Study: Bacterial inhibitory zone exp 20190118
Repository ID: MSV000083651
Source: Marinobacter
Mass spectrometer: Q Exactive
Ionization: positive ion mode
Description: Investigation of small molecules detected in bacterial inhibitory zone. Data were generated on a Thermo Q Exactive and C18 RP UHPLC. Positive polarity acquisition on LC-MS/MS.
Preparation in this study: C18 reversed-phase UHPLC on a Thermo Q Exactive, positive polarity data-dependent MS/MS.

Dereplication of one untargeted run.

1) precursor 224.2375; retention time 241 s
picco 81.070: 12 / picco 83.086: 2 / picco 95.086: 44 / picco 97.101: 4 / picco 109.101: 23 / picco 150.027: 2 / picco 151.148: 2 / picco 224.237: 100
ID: The ion is C15H30N+. Estimated probability 1.00.
Fragment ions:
224.237 = C15H30N+ (precursor)
109.101 = C8H13+
97.101 = C7H13+
95.086 = C7H11+
83.086 = C6H11+
81.070 = C6H9+

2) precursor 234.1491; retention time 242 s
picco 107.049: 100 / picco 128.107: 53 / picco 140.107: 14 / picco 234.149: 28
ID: The ion is C14H20NO2+. Estimated probability 0.99.
Fragment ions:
234.149 = C14H20NO2+ (precursor)
140.107 = C8H14NO+
128.107 = C7H14NO+
107.049 = C7H7O+

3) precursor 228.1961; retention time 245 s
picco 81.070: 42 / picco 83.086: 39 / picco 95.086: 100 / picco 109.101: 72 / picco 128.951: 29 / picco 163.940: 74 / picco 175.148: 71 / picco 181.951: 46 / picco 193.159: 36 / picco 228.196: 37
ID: The ion is C13H26NO2+. Estimated probability 1.00.
Fragment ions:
228.196 = C13H26NO2+ (precursor)
193.159 = C13H21O+
175.148 = C13H19+
109.101 = C8H13+
95.086 = C7H11+
83.086 = C6H11+
81.070 = C6H9+

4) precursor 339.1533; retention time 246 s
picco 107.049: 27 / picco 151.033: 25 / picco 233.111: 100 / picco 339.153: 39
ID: Ion C20H23N2OS+, likely [M+H]+ of C20H22N2OS; structure open. Estimated probability 0.99.
Fragment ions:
339.153 = C20H23N2OS+ (precursor)
233.111 = C13H17N2S+
151.033 = C7H7N2S+
107.049 = C7H7O+

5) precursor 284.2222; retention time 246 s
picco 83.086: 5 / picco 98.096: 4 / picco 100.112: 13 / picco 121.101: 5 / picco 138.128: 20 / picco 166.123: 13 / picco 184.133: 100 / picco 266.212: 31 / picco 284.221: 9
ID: Ion C16H30NO3+, likely [M+H]+ of C16H29NO3; structure open. Class: Fatty Acyls. Estimated probability 0.97.
Fragment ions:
284.221 = C16H30NO3+ (precursor)
266.212 = C16H28NO2+
184.133 = C10H18NO2+
166.123 = C10H16NO+
138.128 = C9H16N+
121.101 = C9H13+
100.112 = C6H14N+
98.096 = C6H12N+
83.086 = C6H11+
Ranked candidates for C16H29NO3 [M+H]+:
O=C(O)CCCCCCCCC(=O)NC1CCCCC1 (in silico), p=0.19
not listed, p=0.81

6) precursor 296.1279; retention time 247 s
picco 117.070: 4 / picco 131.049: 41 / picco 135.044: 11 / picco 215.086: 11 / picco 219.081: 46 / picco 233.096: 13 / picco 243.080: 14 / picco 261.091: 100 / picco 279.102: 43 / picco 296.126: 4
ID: Ion C18H18NO3+, likely [M+NH4]+ of C18H14O3; structure open. Estimated probability 0.95.
Fragment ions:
296.126 = C18H18NO3+ (precursor)
279.102 = C18H15O3+
261.091 = C18H13O2+
243.080 = C18H11O+
233.096 = C17H13O+
219.081 = C16H11O+
215.086 = C17H11+
135.044 = C8H7O2+
131.049 = C9H7O+
117.070 = C9H9+

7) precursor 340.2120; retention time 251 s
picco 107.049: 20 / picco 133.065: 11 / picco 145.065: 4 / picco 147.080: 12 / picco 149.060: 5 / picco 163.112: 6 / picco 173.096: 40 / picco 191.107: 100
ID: The ion is C18H30NO5+. Estimated probability 0.97.
Fragment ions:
191.107 = C12H15O2+
173.096 = C12H13O+
163.112 = C11H15O+
149.060 = C9H9O2+
147.080 = C10H11O+
133.065 = C9H9O+
107.049 = C7H7O+

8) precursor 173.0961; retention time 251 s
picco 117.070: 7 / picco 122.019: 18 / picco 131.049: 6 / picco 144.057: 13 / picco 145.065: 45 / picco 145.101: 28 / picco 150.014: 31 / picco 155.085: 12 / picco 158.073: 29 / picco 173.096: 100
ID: The ion is C12H13O+. Estimated probability 1.00.
Fragment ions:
173.096 = C12H13O+ (precursor)
158.073 = C11H10O+•
155.085 = C12H11+
145.101 = C11H13+
145.065 = C10H9O+
144.057 = C10H8O+•
131.049 = C9H7O+
117.070 = C9H9+

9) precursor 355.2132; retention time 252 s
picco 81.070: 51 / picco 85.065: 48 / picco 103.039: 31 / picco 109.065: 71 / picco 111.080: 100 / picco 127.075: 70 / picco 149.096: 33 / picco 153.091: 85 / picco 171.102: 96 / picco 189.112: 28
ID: Ion C19H31O6+, likely [M+H]+ of C19H30O6; structure open. Estimated probability 0.94.
Fragment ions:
189.112 = C9H17O4+
171.102 = C9H15O3+
153.091 = C9H13O2+
149.096 = C10H13O+
127.075 = C7H11O2+
111.080 = C7H11O+
109.065 = C7H9O+
103.039 = C4H7O3+
85.065 = C5H9O+
81.070 = C6H9+

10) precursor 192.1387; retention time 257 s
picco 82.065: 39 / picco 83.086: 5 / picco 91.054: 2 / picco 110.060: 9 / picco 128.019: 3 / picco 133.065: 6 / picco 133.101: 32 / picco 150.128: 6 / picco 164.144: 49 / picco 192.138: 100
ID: Ion C12H18NO+, likely [M+H]+ of C12H17NO; structure open. Estimated probability 0.96.
Fragment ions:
192.138 = C12H18NO+ (precursor)
164.144 = C11H18N+
150.128 = C10H16N+
133.101 = C10H13+
133.065 = C9H9O+
110.060 = C6H8NO+
91.054 = C7H7+
83.086 = C6H11+
82.065 = C5H8N+
Ranked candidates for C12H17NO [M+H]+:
5-cyclohexyl-1-methylpyrrole-2-carbaldehyde, Cn1c(C=O)ccc1C1CCCCC1, p=0.45
5-cyclohexyl-1-methylpyrrole-3-carbaldehyde, Cn1cc(C=O)cc1C1CCCCC1, p=0.11
not listed, p=0.44

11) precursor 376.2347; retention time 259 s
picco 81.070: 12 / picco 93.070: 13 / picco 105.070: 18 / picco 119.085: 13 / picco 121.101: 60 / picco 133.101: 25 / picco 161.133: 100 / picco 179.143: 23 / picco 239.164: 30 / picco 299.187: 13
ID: Ion C18H34NO7+, likely [M+NH4]+ of C18H30O7; structure open. Estimated probability 0.97.
Fragment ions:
299.187 = C16H27O5+
239.164 = C14H23O3+
179.143 = C12H19O+
161.133 = C12H17+
133.101 = C10H13+
121.101 = C9H13+
119.085 = C9H11+
105.070 = C8H9+
93.070 = C7H9+
81.070 = C6H9+

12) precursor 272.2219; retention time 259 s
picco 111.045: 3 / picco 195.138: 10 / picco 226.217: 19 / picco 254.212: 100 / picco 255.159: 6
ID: Ion C15H30NO3+, likely [M+H]+ of C15H29NO3; structure open. Estimated probability 0.90.
Fragment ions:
254.212 = C15H28NO2+
226.217 = C14H28NO+
195.138 = C12H19O2+

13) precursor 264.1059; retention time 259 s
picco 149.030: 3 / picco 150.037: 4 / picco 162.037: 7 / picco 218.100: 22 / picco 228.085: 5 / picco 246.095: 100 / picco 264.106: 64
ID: Ion C14H18NO2S+, likely [M+H]+ of C14H17NO2S; structure open. Class: Benzothiazoles. Estimated probability 1.00.
Fragment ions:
264.106 = C14H18NO2S+ (precursor)
246.095 = C14H16NOS+
228.085 = C14H14NS+
218.100 = C13H16NS+
162.037 = C9H8NS+
Ranked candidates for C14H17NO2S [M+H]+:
7-(1,3-benzothiazol-2-yl)heptanoic acid, O=C(O)CCCCCCc1nc2ccccc2s1 (in silico), p=0.22
not listed, p=0.78

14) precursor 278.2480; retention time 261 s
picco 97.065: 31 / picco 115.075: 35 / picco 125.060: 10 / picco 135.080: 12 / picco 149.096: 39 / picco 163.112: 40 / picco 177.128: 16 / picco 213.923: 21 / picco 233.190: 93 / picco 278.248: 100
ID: The ion is C18H32NO+. Estimated probability 0.99.
Fragment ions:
278.248 = C18H32NO+ (precursor)
233.190 = C16H25O+
177.128 = C12H17O+
163.112 = C11H15O+
149.096 = C10H13O+
135.080 = C9H11O+
97.065 = C6H9O+

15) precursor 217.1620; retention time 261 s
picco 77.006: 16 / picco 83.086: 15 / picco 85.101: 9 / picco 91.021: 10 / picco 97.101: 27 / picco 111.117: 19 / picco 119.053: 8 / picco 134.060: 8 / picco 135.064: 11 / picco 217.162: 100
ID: Ion C12H25OS+, likely [M+H]+ of C12H24OS; structure open. Estimated probability 0.94.
Fragment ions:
217.162 = C12H25OS+ (precursor)
119.053 = C5H11OS+
111.117 = C8H15+
97.101 = C7H13+
91.021 = C3H7OS+
85.101 = C6H13+
83.086 = C6H11+
77.006 = C2H5OS+

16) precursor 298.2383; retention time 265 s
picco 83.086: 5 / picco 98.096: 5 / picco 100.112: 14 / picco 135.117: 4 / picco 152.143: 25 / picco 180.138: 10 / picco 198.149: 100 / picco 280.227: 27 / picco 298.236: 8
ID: Ion C17H32NO3+, likely [M+H]+ of C17H31NO3; structure open. Class: Fatty Acyls. Estimated probability 0.97.
Fragment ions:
298.236 = C17H32NO3+ (precursor)
280.227 = C17H30NO2+
198.149 = C11H20NO2+
180.138 = C11H18NO+
152.143 = C10H18N+
135.117 = C10H15+
100.112 = C6H14N+
98.096 = C6H12N+
83.086 = C6H11+
Ranked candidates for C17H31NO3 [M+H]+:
O=C(O)CCCCCCCCCC(=O)NC1CCCCC1 (in silico), p=0.16
CC(C)CCC(C(=O)O)C(C)CC(=O)NC1CCCCC1, p=0.07
2-[4-(cyclohexylamino)-4-oxobutan-2-yl]heptanoic acid, CCCCCC(C(=O)O)C(C)CC(=O)NC1CCCCC1, p=0.05
not listed, p=0.72

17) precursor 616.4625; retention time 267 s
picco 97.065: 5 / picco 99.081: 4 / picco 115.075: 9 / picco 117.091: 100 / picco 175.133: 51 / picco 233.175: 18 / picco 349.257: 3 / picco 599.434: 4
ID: PPG (10), CC(O)COC(C)COC(C)COC(C)COC(C)COC(C)COC(C)COC(C)COC(C)COC(C)CO or a close isomer (C30H62O11, [M+NH4]+). Class: Organooxygen compounds. Estimated probability 0.95.
Fragment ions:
233.175 = C12H25O4+
175.133 = C9H19O3+
117.091 = C6H13O2+
115.075 = C6H11O2+
97.065 = C6H9O+
Ranked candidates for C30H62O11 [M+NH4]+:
PPG (10), CC(O)COC(C)COC(C)COC(C)COC(C)COC(C)COC(C)COC(C)COC(C)COC(C)CO, p=0.48
CC(O)COC(C)COC(C)COC(C)COC(C)COCC(C)OCC(C)OCC(C)OCC(C)OCC(C)O, p=0.10
not listed, p=0.42

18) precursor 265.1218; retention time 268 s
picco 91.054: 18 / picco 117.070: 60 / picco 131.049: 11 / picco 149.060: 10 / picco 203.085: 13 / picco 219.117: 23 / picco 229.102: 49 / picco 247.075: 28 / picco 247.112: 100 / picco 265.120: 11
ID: The ion is C18H17O2+. Estimated probability 1.00.
Fragment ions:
265.120 = C18H17O2+ (precursor)
247.112 = C18H15O+
229.102 = C18H13+
219.117 = C17H15+
203.085 = C16H11+
149.060 = C9H9O2+
131.049 = C9H7O+
117.070 = C9H9+
91.054 = C7H7+

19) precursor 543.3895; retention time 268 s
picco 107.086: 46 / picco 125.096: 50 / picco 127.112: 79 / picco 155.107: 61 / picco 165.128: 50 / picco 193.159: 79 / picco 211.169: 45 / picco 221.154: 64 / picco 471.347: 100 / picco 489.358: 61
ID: Ion C30H55O8+, likely [M+H]+ of C30H54O8; structure open. Class: Prenol lipids. Estimated probability 0.93.
Fragment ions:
489.358 = C30H49O5+
471.347 = C30H47O4+
221.154 = C14H21O2+
211.169 = C13H23O2+
193.159 = C13H21O+
165.128 = C11H17O+
155.107 = C9H15O2+
127.112 = C8H15O+
125.096 = C8H13O+
107.086 = C8H11+

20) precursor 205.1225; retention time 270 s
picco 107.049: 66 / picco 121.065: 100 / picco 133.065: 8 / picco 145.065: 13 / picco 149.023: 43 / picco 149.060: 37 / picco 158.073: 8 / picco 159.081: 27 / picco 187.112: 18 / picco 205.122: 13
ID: The ion is C13H17O2+. Estimated probability 1.00.
Fragment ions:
205.122 = C13H17O2+ (precursor)
187.112 = C13H15O+
159.081 = C11H11O+
149.060 = C9H9O2+
145.065 = C10H9O+
133.065 = C9H9O+
121.065 = C8H9O+
107.049 = C7H7O+

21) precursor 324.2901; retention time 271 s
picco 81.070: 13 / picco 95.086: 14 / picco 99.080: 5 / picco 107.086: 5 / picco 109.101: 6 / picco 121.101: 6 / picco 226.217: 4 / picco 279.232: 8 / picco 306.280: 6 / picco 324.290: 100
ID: The ion is C20H38NO2+. Estimated probability 0.98.
Fragment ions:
324.290 = C20H38NO2+ (precursor)
306.280 = C20H36NO+
279.232 = C18H31O2+
226.217 = C14H28NO+
121.101 = C9H13+
109.101 = C8H13+
107.086 = C8H11+
99.080 = C6H11O+
95.086 = C7H11+
81.070 = C6H9+

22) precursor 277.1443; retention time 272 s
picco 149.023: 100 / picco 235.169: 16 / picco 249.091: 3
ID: The ion is C16H21O4+. Estimated probability 0.98.
Fragment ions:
149.023 = C8H5O3+

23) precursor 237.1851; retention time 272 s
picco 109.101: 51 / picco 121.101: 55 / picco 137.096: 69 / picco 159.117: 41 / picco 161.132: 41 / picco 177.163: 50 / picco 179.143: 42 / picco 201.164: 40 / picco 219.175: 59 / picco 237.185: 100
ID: The ion is C15H25O2+. Class: Prenol lipids. Estimated probability 1.00.
Fragment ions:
237.185 = C15H25O2+ (precursor)
219.175 = C15H23O+
201.164 = C15H21+
179.143 = C12H19O+
177.163 = C13H21+
161.132 = C12H17+
159.117 = C12H15+
137.096 = C9H13O+
121.101 = C9H13+
109.101 = C8H13+

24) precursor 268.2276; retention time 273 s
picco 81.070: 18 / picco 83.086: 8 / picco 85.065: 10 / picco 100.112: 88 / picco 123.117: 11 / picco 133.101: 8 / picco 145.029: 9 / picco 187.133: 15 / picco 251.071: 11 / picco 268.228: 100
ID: The ion is C16H30NO2+. Estimated probability 1.00.
Fragment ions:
268.228 = C16H30NO2+ (precursor)
133.101 = C10H13+
123.117 = C9H15+
100.112 = C6H14N+
85.065 = C5H9O+
83.086 = C6H11+
81.070 = C6H9+

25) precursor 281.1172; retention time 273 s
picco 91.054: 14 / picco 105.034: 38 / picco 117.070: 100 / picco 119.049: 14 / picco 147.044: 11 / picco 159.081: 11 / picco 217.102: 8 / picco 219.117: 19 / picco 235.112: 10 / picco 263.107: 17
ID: The ion is C18H17O3+. Estimated probability 0.97.
Fragment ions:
263.107 = C18H15O2+
235.112 = C17H15O+
219.117 = C17H15+
217.102 = C17H13+
159.081 = C11H11O+
147.044 = C9H7O2+
119.049 = C8H7O+
117.070 = C9H9+
105.034 = C7H5O+
91.054 = C7H7+

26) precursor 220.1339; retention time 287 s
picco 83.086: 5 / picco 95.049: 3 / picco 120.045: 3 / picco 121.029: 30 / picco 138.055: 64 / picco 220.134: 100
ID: Ion C13H18NO2+, likely [M+H]+ of C13H17NO2; structure open. Class: Benzene and substituted derivatives. Estimated probability 1.00.
Fragment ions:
220.134 = C13H18NO2+ (precursor)
138.055 = C7H8NO2+
121.029 = C7H5O2+
120.045 = C7H6NO+
95.049 = C6H7O+
83.086 = C6H11+
Ranked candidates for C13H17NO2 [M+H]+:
N-cyclohexyl-4-hydroxybenzamide, O=C(NC1CCCCC1)c1ccc(O)cc1, p=0.09
N-cyclohexyl-2-hydroxybenzamide, O=C(NC1CCCCC1)c1ccccc1O, p=0.08
not listed, p=0.83

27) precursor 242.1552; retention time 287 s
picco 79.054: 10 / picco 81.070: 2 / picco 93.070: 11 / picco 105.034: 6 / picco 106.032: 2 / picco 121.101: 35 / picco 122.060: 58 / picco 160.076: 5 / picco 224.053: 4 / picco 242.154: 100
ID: The ion is C16H20NO+. Class: Benzene and substituted derivatives. Estimated probability 1.00.
Fragment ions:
242.154 = C16H20NO+ (precursor)
160.076 = C10H10NO+
122.060 = C7H8NO+
121.101 = C9H13+
105.034 = C7H5O+
93.070 = C7H9+
79.054 = C6H7+

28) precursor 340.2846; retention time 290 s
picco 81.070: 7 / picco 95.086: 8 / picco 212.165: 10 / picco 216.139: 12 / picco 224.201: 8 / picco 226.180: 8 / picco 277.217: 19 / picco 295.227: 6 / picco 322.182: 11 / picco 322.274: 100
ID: The ion is C20H38NO3+. Estimated probability 1.00.
Fragment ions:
322.274 = C20H36NO2+
295.227 = C18H31O3+
277.217 = C18H29O2+
226.180 = C13H24NO2+
224.201 = C14H26NO+
212.165 = C12H22NO2+
95.086 = C7H11+
81.070 = C6H9+

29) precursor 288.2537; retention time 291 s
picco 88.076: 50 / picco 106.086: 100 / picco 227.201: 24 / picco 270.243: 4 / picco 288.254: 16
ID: Lauryl diethanolamide, CCCCCCCCCCCC(=O)N(CCO)CCO or a close isomer (C16H33NO3, [M+H]+). Class: Fatty Acyls. Estimated probability 0.99.
Fragment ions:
288.254 = C16H34NO3+ (precursor)
270.243 = C16H32NO2+
227.201 = C14H27O2+
106.086 = C4H12NO2+
88.076 = C4H10NO+
Ranked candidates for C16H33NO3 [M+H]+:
Lauryl diethanolamide, CCCCCCCCCCCC(=O)N(CCO)CCO, p=0.16
not listed, p=0.84

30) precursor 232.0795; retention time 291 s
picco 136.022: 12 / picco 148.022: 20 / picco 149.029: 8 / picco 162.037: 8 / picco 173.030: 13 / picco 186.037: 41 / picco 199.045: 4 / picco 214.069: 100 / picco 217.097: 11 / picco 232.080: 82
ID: The ion is C13H14NOS+. Class: Benzothiazoles. Estimated probability 0.99.
Fragment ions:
232.080 = C13H14NOS+ (precursor)
214.069 = C13H12NS+
186.037 = C11H8NS+
173.030 = C10H7NS+•
162.037 = C9H8NS+
148.022 = C8H6NS+
136.022 = C7H6NS+

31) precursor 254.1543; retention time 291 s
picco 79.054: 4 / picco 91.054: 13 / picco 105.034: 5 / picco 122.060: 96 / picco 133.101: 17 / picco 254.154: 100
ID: The ion is C17H20NO+. Estimated probability 1.00.
Fragment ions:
254.154 = C17H20NO+ (precursor)
133.101 = C10H13+
122.060 = C7H8NO+
105.034 = C7H5O+
91.054 = C7H7+
79.054 = C6H7+

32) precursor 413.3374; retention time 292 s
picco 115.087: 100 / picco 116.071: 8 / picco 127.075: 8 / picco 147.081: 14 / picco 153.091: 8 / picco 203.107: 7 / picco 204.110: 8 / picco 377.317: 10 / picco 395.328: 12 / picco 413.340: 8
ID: Ion C23H45N2O4+, likely [M+H]+ of C23H44N2O4; structure open. Class: Carboxylic acids and derivatives. Estimated probability 0.96.
Fragment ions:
413.340 = C23H45N2O4+ (precursor)
395.328 = C23H43N2O3+
377.317 = C23H41N2O2+
203.107 = C13H15O2+
153.091 = C9H13O2+
147.081 = C10H11O+
127.075 = C7H11O2+
116.071 = C5H10NO2+
115.087 = C5H11N2O+

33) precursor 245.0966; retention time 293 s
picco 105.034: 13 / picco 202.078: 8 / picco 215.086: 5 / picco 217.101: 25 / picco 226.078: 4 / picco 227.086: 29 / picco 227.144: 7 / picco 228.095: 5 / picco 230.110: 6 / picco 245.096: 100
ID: The ion is C18H13O+. Estimated probability 0.99.
Fragment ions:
245.096 = C18H13O+ (precursor)
228.095 = C18H12+•
227.086 = C18H11+
226.078 = C18H10+•
217.101 = C17H13+
215.086 = C17H11+
202.078 = C16H10+•
105.034 = C7H5O+

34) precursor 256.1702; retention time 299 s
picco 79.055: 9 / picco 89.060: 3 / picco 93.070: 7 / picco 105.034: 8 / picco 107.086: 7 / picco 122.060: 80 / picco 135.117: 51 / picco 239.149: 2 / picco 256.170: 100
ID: The ion is C17H22NO+. Estimated probability 1.00.
Fragment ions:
256.170 = C17H22NO+ (precursor)
135.117 = C10H15+
122.060 = C7H8NO+
107.086 = C8H11+
105.034 = C7H5O+
93.070 = C7H9+
79.055 = C6H7+

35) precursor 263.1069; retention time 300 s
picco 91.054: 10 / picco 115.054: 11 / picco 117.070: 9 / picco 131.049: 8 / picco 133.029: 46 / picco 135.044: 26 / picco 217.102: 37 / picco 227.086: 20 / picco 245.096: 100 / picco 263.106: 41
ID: The ion is C18H15O2+. Estimated probability 1.00.
Fragment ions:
263.106 = C18H15O2+ (precursor)
245.096 = C18H13O+
227.086 = C18H11+
217.102 = C17H13+
135.044 = C8H7O2+
133.029 = C8H5O2+
131.049 = C9H7O+
117.070 = C9H9+
115.054 = C9H7+
91.054 = C7H7+

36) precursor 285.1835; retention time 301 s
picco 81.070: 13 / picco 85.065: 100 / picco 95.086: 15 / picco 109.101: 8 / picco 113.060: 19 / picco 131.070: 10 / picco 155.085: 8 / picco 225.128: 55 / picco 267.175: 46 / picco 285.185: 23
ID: The ion is C19H25O2+. Estimated probability 1.00.
Fragment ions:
285.185 = C19H25O2+ (precursor)
267.175 = C19H23O+
225.128 = C16H17O+
155.085 = C12H11+
113.060 = C6H9O2+
109.101 = C8H13+
95.086 = C7H11+
85.065 = C5H9O+
81.070 = C6H9+

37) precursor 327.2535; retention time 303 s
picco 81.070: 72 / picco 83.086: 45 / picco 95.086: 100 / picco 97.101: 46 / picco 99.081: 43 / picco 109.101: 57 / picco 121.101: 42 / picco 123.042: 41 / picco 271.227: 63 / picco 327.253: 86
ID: The ion is C19H35O4+. Estimated probability 0.99.
Fragment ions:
327.253 = C19H35O4+ (precursor)
271.227 = C16H31O3+
121.101 = C9H13+
109.101 = C8H13+
99.081 = C6H11O+
97.101 = C7H13+
95.086 = C7H11+
83.086 = C6H11+
81.070 = C6H9+

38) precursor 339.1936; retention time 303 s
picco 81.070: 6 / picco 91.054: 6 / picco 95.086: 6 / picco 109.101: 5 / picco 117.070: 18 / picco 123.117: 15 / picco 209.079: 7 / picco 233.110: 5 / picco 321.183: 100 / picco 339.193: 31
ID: Ion C20H28NaO3+, likely [M+Na]+ of C20H28O3; structure open. Estimated probability 0.95.
Fragment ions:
339.193 = C20H28NaO3+ (precursor)
321.183 = C20H26NaO2+
123.117 = C9H15+
117.070 = C9H9+
109.101 = C8H13+
95.086 = C7H11+
91.054 = C7H7+
81.070 = C6H9+
